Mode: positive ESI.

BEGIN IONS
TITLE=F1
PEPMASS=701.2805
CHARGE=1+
179.056 12
180.063 3
188.068 4
321.121 16
327.133 6 C16H20N2NaO4+
333.122 2
345.142 11 C16H22N2NaO5+
349.124 9 C13H21N2O9+
359.103 3
442.212 3
468.190 8 C26H27N3NaO4+
472.185 6 C25H27N3NaO5+
486.200 18 C26H29N3NaO5+
512.180 10 C27H27N3NaO6+ (loss of C8H15NO4)
513.187 5
625.263 7 C33H38N4NaO7+ (loss of C2H4O3)
669.254 100 C34H38N4NaO9+ (loss of CH4O)
701.281 81 C35H42N4NaO10+ precursor
END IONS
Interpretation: Likely formula C35H42N4O10 ([M+Na]+, ion C35H42N4NaO10+). Class: Tetrapyrroles and derivatives. tR 3.0 min.
Ranked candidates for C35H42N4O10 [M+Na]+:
Hv-NCC-1, COC(=O)C1C(=O)c2c([nH]c(Cc3[nH]c(C=O)c(C)c3CCO)c2C)C1c1[nH]c(CC2NC(=O)C(C(O)CO)=C2C)c(C)c1CCC(=O)O 40%
not listed 60%

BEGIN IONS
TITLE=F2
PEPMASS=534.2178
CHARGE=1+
85.029 13 C4H5O2+
97.028 8 C5H5O2+
97.065 8 C6H9O+
99.044 7 C5H7O2+
105.070 21 C8H9+
119.086 4
121.065 25 C8H9O+
125.060 8 C7H9O2+
127.039 11 C6H7O3+
133.065 24 C9H9O+
139.039 11 C7H7O3+
143.070 9 C7H11O3+
143.086 3
145.101 37 C11H13+
159.081 8 C11H11O+
159.117 19 C12H15+
161.097 4
163.039 29 C9H7O3+
164.043 10
169.101 7 C13H13+
173.096 98 C12H13O+
187.112 46 C13H15O+
191.143 7 C13H19O+
197.096 18 C14H13O+
205.123 33 C13H17O2+
205.159 7 C14H21O+
215.086 3
215.107 100 C14H15O2+
233.118 72 C14H17O3+
233.153 24 C15H21O2+
251.128 3
251.164 15 C15H23O3+
269.175 4
337.127 11 C17H21O7+ (loss of C6H15NO6)
355.140 10 C17H23O8+ (loss of C6H13NO5)
499.182 8 C23H31O12+ (loss of H2O + NH3)
END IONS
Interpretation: Likely formula C23H32O13 ([M+NH4]+, ion C23H36NO13+). tR 3.0 min.

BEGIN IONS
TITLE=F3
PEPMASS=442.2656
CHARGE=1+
81.034 5 C5H5O+
85.029 100 C4H5O2+
87.044 10 C4H7O2+
91.039 6 C3H7O3+
97.029 58 C5H5O2+
99.044 4 C5H7O2+
103.039 3 C4H7O3+
109.029 10 C6H5O2+
115.039 37 C5H7O3+
127.039 40 C6H7O3+
133.050 34 C5H9O4+
145.050 59 C6H9O4+
150.076 5 C5H12NO4+
163.060 12 C6H11O5+
223.061 5 C11H11O5+
241.071 5 C11H13O6+
259.082 5
END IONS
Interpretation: Putatively 2-octoxy-6-[[(2S,3R,4S,5R)-3,4,5-trihydroxyoxan-2-yl]oxymethyl]oxane-3,4,5-triol (C19H36O10, [M+NH4]+): CCCCCCCCOC1OC(COC2OCC(O)C(O)C2O)C(O)C(O)C1O Isomers are not excluded. Class: Lipids and lipid-like molecules / Fatty Acyls. tR 3.0 min.

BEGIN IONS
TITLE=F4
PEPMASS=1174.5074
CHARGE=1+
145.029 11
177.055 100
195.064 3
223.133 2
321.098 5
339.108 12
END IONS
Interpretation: No annotation. tR 2.9 min.

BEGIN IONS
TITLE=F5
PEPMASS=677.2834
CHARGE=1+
108.081 13 C7H10N+
110.097 10 C7H12N+
122.060 8 C7H8NO+
124.076 12 C7H10NO+
136.076 18 C8H10NO+
138.092 27 C8H12NO+
166.087 39 C9H12NO2+
172.039 14 C10H6NO2+
190.050 28 C10H8NO3+
204.066 100 C11H10NO3+
243.113 22 C14H15N2O2+
273.124 13 C15H17N2O3+
285.123 61 C16H17N2O3+
287.102 13 C15H15N2O4+
297.123 16 C17H17N2O3+
299.139 7 C17H19N2O3+
301.118 8 C16H17N2O4+
303.134 51 C16H19N2O4+
323.103 11 C18H15N2O4+
325.119 74 C18H17N2O4+
327.135 9 C18H19N2O4+
343.129 14 C18H19N2O5+
357.145 16 C19H21N2O5+
386.150 8 C23H20N3O3+
414.146 19 C24H20N3O4+
415.153 32
420.156 9 C23H22N3O5+
432.156 21 C24H22N3O5+
444.155 12 C25H22N3O5+
456.156 21 C26H22N3O5+
462.166 25 C25H24N3O6+
474.167 90 C26H24N3O6+
506.191 11 C27H28N3O7+ (loss of C8H13NO3)
585.235 15 C32H33N4O7+ (loss of C3H8O3)
609.234 17 C34H33N4O7+ (loss of CH8O3)
627.246 97 C34H35N4O8+ (loss of CH6O2)
END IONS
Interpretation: Likely formula C35H40N4O10 ([M+H]+, ion C35H41N4O10+). Class: Tetrapyrroles and derivatives. tR 3.0 min.

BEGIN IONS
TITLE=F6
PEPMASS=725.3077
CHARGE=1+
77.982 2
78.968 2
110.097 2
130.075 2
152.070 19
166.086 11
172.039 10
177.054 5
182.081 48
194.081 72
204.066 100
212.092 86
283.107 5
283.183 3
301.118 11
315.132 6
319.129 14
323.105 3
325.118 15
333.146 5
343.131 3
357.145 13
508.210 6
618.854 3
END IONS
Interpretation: No confident match or formula. tR 2.7 min.

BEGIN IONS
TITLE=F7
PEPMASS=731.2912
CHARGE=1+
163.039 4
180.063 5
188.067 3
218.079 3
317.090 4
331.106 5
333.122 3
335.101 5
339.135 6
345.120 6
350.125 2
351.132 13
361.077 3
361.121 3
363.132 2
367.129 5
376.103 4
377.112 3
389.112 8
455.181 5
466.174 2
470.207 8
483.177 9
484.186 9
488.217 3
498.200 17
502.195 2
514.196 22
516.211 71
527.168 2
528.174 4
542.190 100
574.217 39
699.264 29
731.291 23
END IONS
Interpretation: Unassigned. tR 3.0 min.

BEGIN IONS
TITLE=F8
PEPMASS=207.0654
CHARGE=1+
81.034 5 C5H5O+ (loss of C6H6O3)
91.054 35 C7H7+ (loss of C4H4O4)
105.034 2
105.070 3
107.086 3
119.049 72 C8H7O+ (loss of C3H4O3)
119.086 3
121.101 3
132.021 2
133.101 2
147.044 68 C9H7O2+ (loss of C2H4O2)
147.117 2
157.040 4
161.133 3
164.047 2
165.128 7
175.039 100 C10H7O3+ (loss of CH4O)
179.070 5 C10H11O3+ (loss of CO)
189.127 3
192.042 7
207.065 36 C11H11O4+ precursor
END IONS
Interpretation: Ion formula C11H11O4+; adduct and structure open. Class: Cinnamic acids and derivatives. tR 2.8 min.

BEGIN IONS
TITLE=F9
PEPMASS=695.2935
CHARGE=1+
110.097 12 C7H12N+
120.081 6 C8H10N+
122.060 5 C7H8NO+
138.092 40 C8H12NO+
140.071 5 C7H10NO2+
166.087 100 C9H12NO2+
172.040 13 C10H6NO2+
180.214 4
190.050 7 C10H8NO3+
204.066 34 C11H10NO3+
205.069 4
207.065 5 C11H11O4+
227.120 4
259.107 7 C14H15N2O3+
260.111 13 C9H16N4O5+•
273.123 5 C15H17N2O3+
278.067 6 C13H12NO6+
293.092 13 C17H13N2O3+
301.118 17 C16H17N2O4+
302.122 16
303.125 14 C18H15N4O+
309.123 4
313.118 7 C17H17N2O4+
319.127 4
320.133 15 C11H20N4O7+•
321.134 5
325.119 27 C18H17N2O4+
335.103 6 C19H15N2O4+
341.113 26 C18H17N2O5+
353.113 23 C19H17N2O5+
373.140 5 C19H21N2O6+
385.142 6
465.188 4
488.184 10
506.192 86 C27H28N3O7+ (loss of C8H15NO4)
538.219 18 C28H32N3O8+ (loss of C7H11NO3)
END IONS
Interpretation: Likely formula C35H42N4O11 ([M+H]+, ion C35H43N4O11+). Class: Tetrapyrroles and derivatives. tR 2.8 min.

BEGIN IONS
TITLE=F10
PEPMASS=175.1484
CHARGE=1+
81.070 2 C6H9+ (loss of C7H10)
83.086 2 C6H11+ (loss of C7H8)
91.054 3 C7H7+ (loss of C6H12)
93.070 1
95.086 3 C7H11+ (loss of C6H8)
105.070 13 C8H9+ (loss of C5H10)
107.086 3 C8H11+ (loss of C5H8)
119.086 55 C9H11+ (loss of C4H8)
121.101 2
133.101 51 C10H13+ (loss of C3H6)
145.101 1
147.117 8 C11H15+ (loss of C2H4)
160.125 2
173.133 2
175.148 100 C13H19+ precursor
END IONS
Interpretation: Ion formula C13H19+; adduct and structure open. tR 3.0 min.

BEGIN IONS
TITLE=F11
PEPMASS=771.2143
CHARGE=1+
102.870 3
145.028 29 C9H5O2+
171.942 2
177.055 100 C10H9O3+
207.065 3
271.062 3
283.060 22 C16H11O5+
295.060 3
309.077 3
313.071 59 C17H13O6+
321.098 8 C16H17O7+
323.092 3
337.070 20 C19H13O6+
349.071 2
367.082 12 C20H15O7+
379.082 5 C21H15O7+
397.090 3
415.101 9 C21H19O9+
433.113 12 C21H21O10+
512.166 2
633.468 2
END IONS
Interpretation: Ion formula C37H39O18+; adduct and structure open. Class: Flavonoids. tR 2.8 min.

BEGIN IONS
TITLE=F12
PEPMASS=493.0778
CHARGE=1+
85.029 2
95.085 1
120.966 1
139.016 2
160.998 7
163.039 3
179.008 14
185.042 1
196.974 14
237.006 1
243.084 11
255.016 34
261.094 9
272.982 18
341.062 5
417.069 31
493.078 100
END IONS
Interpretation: Unassigned. tR 3.0 min.

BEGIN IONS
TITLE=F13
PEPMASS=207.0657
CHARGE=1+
77.039 2
89.060 2
91.054 37 C7H7+ (loss of C4H4O4)
105.034 2
105.070 3
119.049 78 C8H7O+ (loss of C3H4O3)
119.086 2
132.021 2
147.044 70 C9H7O2+ (loss of C2H4O2)
147.117 3
149.023 2
157.040 3
161.133 4
164.047 2
175.039 100 C10H7O3+ (loss of CH4O)
179.071 8 C10H11O3+ (loss of CO)
189.128 3
192.042 8
207.066 39 C11H11O4+ precursor
END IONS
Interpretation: Ion formula C11H11O4+; adduct and structure open. Class: Cinnamic acids and derivatives. tR 2.7 min.

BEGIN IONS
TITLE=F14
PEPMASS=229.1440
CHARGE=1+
81.070 7 C6H9+ (loss of C6H12O4)
83.086 4 C6H11+ (loss of C6H10O4)
85.065 2
91.054 4 C7H7+ (loss of C5H14O4)
93.070 3
95.086 6 C7H11+ (loss of C5H10O4)
103.039 5 C4H7O3+ (loss of C8H14O)
109.101 100 C8H13+ (loss of C4H8O4)
111.081 4 C7H11O+ (loss of C5H10O3)
119.086 9 C9H11+ (loss of C3H10O4)
137.096 6 C9H13O+ (loss of C3H8O3)
155.107 12 C9H15O2+ (loss of C3H6O2)
173.117 32 C9H17O3+ (loss of C3H4O)
229.144 43 C12H21O4+ precursor
END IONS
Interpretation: Ion formula C12H21O4+; adduct and structure open. tR 2.8 min.

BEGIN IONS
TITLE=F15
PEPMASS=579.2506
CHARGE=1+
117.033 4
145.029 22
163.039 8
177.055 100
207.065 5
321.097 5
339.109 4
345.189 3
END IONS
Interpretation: Unassigned. tR 2.8 min.

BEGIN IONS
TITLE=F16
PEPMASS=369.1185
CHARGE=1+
81.034 9 C5H5O+
85.028 4
91.054 5 C7H7+
109.028 5 C6H5O2+
119.049 15 C8H7O+
147.044 18 C9H7O2+
175.039 59 C10H7O3+ (loss of C7H14O6)
207.065 100 C11H11O4+ (loss of C6H10O5)
351.108 12 C17H19O8+ (loss of H2O)
END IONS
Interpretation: Ion formula C17H21O9+; adduct and structure open. Class: Cinnamic acids and derivatives. tR 2.8 min.

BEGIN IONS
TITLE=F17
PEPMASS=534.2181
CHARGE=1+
79.054 3
81.034 2
93.070 5 C7H9+
95.049 2
97.065 8 C6H9O+
99.044 4
105.070 21 C8H9+
107.049 5 C7H7O+
117.070 2
121.065 28 C8H9O+
125.060 8 C7H9O2+
131.086 3
133.065 25 C9H9O+
133.101 2
143.070 7 C7H11O3+
143.086 2
145.065 5 C10H9O+
145.101 34 C11H13+
155.086 3
158.073 4
159.081 9 C11H11O+
159.117 15 C12H15+
161.096 3
169.101 7 C13H13+
172.089 2
173.096 100 C12H13O+
179.086 3
187.112 53 C13H15O+
191.107 2
197.096 18 C14H13O+
205.123 21 C13H17O2+
215.107 93 C14H15O2+
233.118 62 C14H17O3+
337.128 10 C17H21O7+ (loss of C6H15NO6)
355.139 8 C17H23O8+ (loss of C6H13NO5)
499.182 5 C23H31O12+ (loss of H2O + NH3)
END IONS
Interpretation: Likely formula C23H32O13 ([M+NH4]+, ion C23H36NO13+). tR 2.9 min.

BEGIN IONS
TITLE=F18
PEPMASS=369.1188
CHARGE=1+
81.034 10 C5H5O+
85.029 3
91.054 6 C7H7+
109.029 4 C6H5O2+
119.049 15 C8H7O+
127.039 3
147.044 17 C9H7O2+
175.039 60 C10H7O3+ (loss of C7H14O6)
207.065 100 C11H11O4+ (loss of C6H10O5)
351.108 12 C17H19O8+ (loss of H2O)
END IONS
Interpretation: Ion formula C17H21O9+; adduct and structure open. Class: Cinnamic acids and derivatives. tR 2.7 min.

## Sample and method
Sample origin: Cucumis melo
Instrument: Q Exactive
Sample metadata: material: leaf 3; treatment: Pseudomonas 1606 and 3610 together
Study: bacterized plants
